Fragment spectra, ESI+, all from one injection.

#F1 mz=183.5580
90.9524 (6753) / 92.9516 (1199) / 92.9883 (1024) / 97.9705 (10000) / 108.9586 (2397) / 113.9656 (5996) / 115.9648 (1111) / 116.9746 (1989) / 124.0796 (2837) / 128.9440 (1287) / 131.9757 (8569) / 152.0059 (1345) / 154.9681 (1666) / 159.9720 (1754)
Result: No confident match or formula. RT 95 s.

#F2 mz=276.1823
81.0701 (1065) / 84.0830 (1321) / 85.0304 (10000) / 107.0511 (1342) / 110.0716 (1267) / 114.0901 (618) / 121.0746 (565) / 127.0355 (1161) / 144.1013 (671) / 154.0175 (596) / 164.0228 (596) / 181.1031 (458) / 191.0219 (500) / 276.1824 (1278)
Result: Assigned ions: 107.0511 C7H7O+, 85.0304 C4H5O2+, 84.0830 C5H10N+. Fragments are those of a acylcarnitine. Mass fits CAR 6:0;O, C13H25NO5, as [M+H]+. The places of the oxygens and of any double bond are not determined. RT 130 s.

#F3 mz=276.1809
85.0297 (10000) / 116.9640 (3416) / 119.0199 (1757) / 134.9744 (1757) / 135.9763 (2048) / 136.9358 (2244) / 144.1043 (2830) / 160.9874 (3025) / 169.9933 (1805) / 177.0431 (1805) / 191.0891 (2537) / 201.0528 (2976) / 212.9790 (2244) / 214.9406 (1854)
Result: [M+H]+ of CAR 6:0;O, C13H25NO5 (rule-based lipid annotation). The places of the oxygens and of any double bond are not determined. RT 74 s.

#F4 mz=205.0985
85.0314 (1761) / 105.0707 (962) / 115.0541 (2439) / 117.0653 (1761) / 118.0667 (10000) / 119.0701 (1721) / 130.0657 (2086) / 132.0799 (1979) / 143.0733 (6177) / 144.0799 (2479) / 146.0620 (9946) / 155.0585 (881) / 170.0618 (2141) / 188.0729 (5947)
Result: Formula C11H12N2O2, ion [M+H]+. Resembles Tryptophan (c1ccc2c(CC(N)C(=O)O)c[nH]c2c1) but not peak for peak; possibly an isomer. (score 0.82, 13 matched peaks). RT 91 s.

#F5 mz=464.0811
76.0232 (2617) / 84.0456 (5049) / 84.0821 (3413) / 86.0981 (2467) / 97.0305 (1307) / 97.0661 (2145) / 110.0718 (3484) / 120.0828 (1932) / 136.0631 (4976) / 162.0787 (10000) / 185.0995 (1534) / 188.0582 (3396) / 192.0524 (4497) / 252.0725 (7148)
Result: [M+H]+ of C14H18N5O11P. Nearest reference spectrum 2-[[9-[(2S,3S,4R,5R)-3,4-dihydroxy-5-(phosphonooxymethyl)oxolan-2-yl]purin-6-yl]amino]butanedioic acid, O=C(O)CC(Nc1ncnc2c1ncn2C1OC(COP(=O)(O)O)C(O)C1O)C(=O)O; the fit is partial, so an isomer is as likely. RT 134 s.

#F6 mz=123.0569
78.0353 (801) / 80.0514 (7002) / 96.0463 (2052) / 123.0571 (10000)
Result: C6H6N2O, seen as [M+H]+; assigned to Nicotinamide, NC(=O)c1cccnc1. Class: Pyridines and derivatives. RT 54 s.
Structure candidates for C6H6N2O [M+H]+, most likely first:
  Nicotinamide, NC(=O)c1cccnc1: 90%
  other: 10%

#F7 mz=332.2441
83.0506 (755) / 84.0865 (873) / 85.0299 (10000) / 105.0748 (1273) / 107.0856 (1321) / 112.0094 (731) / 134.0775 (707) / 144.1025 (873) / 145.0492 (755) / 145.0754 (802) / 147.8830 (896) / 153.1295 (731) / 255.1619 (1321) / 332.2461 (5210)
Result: Peaks explained: 255.1619 C14H23O4+, 145.0492 C6H9O4+, 144.1025 C7H14NO2+, 107.0856 C8H11+, 85.0299 C4H5O2+, 83.0506 C5H7O+. Level 3: CAR 10:0;O | C17H33NO5 | [M+H]+. Only the carbons, unsaturation and extra oxygens of the chain are known. RT 153 s.

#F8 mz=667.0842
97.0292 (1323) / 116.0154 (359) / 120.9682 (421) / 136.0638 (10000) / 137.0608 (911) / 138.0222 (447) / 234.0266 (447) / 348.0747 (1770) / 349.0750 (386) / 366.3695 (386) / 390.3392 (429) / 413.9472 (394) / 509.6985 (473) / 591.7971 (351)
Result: Unassigned. RT 89 s.

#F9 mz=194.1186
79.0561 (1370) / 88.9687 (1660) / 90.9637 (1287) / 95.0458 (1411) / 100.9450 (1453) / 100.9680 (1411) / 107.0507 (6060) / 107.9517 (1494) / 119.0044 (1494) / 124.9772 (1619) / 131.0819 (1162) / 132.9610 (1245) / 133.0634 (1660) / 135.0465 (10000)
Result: Assigned ions: 135.0465 C8H7O2+, 107.0507 C7H7O+, 79.0561 C6H7+. The ion is C11H16NO2+. RT 125 s.

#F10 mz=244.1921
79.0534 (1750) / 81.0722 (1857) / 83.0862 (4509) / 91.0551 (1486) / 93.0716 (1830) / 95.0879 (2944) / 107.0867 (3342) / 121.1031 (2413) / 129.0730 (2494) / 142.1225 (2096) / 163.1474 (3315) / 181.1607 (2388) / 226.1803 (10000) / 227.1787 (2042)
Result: Likely formula C13H25NO3 ([M+H]+, ion C13H26NO3+). RT 162 s.
Structure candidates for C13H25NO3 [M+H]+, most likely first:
  13-amino-13-oxotridecanoic acid, NC(=O)CCCCCCCCCCCC(=O)O (in silico): 22%
  other: 78%

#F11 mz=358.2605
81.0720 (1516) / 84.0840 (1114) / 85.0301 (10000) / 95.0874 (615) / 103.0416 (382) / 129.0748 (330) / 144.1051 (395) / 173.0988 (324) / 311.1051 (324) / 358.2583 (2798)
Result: Lipid: CAR 12:1;O (C19H35NO5, [M+H]+). The places of the oxygens and of any double bond are not determined. RT 160 s.

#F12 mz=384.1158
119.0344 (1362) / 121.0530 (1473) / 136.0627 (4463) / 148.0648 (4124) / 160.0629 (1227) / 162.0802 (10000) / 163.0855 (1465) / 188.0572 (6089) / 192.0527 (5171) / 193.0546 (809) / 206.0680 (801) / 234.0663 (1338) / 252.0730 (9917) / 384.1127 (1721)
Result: Main product ions: 234.0663 C9H8N5O3+, 162.0802 C7H8N5+, 121.0530 C5H5N4+, 119.0344 C4H7O4+. Level 3: C14H17N5O8 | [M+H]+ | S-N6-succinyladenosine or isomer | O=C(O)CC(Nc1ncnc2c1ncn2C1OC(CO)C(O)C1O)C(=O)O. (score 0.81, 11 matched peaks). RT 124 s.

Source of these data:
Source: Mus musculus
Acquired on: maXis
Study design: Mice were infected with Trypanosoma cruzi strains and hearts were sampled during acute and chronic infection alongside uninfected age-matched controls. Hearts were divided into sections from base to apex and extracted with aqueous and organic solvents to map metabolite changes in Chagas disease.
Material: heart tissue
Health: uninfected control
Data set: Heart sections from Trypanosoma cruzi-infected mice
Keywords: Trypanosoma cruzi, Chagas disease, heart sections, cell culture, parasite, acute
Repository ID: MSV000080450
